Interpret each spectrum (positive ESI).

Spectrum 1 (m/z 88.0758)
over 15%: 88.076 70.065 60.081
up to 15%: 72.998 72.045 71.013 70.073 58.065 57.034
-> Composition C4H10NO+; not identified further. RT 648 s.
Peak assignments: 57.034 C3H5O+ (loss of CH5N); 58.065 C3H8N+ (loss of CH2O); 60.081 C3H10N+ (loss of CO); 70.065 C4H8N+ (loss of H2O); 72.045 C3H6NO+ (loss of CH4); 88.076 precursor

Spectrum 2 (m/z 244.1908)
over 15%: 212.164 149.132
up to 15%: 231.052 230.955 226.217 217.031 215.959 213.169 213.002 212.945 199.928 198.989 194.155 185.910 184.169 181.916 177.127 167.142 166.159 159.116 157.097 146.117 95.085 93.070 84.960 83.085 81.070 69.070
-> Likely formula C13H25NO3 ([M+H]+, ion C13H26NO3+). RT 649 s.
Peak assignments: 69.070 C5H9+; 81.070 C6H9+; 83.085 C6H11+; 149.132 C11H17+ (loss of C2H9NO3); 166.159 C11H20N+ (loss of C2H6O3); 167.142 C11H19O+ (loss of C2H7NO2); 177.127 C12H17O+ (loss of CH9NO2); 184.169 C11H22NO+ (loss of C2H4O2); 212.164 C12H22NO2+ (loss of CH4O)

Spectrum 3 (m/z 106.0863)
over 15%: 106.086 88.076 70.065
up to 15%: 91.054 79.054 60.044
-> C4H11NO2, seen as [M+H]+; assigned to Diethanolamine, OCCNCCO. Likely class: Organonitrogen compounds. RT 651 s.
Possible structures for C4H11NO2 [M+H]+ (probability): Diethanolamine, OCCNCCO 0.92; none of these 0.08
Peak assignments: 60.044 C2H6NO+ (loss of C2H6O); 70.065 C4H8N+ (loss of 2 H2O); 88.076 C4H10NO+ (loss of H2O); 106.086 precursor

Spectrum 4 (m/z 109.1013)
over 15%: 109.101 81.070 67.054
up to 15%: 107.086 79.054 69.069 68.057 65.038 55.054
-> Composition C8H13+; not identified further. RT 651 s.
Peak assignments: 55.054 C4H7+ (loss of C4H6); 67.054 C5H7+ (loss of C3H6); 79.054 C6H7+ (loss of C2H6); 81.070 C6H9+ (loss of C2H4); 109.101 precursor

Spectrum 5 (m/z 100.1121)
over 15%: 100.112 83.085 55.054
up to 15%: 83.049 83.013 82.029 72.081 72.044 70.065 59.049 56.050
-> Composition C6H14N+; not identified further. Likely class: Organonitrogen compounds. RT 652 s.
Peak assignments: 55.054 C4H7+ (loss of C2H7N); 56.050 C3H6N+ (loss of C3H8); 70.065 C4H8N+ (loss of C2H6); 72.081 C4H10N+ (loss of C2H4); 83.085 C6H11+ (loss of NH3); 100.112 precursor

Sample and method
Organism or sample type: Mus musculus
MS platform: Q Exactive HF
Material: pancreatic islets
Study: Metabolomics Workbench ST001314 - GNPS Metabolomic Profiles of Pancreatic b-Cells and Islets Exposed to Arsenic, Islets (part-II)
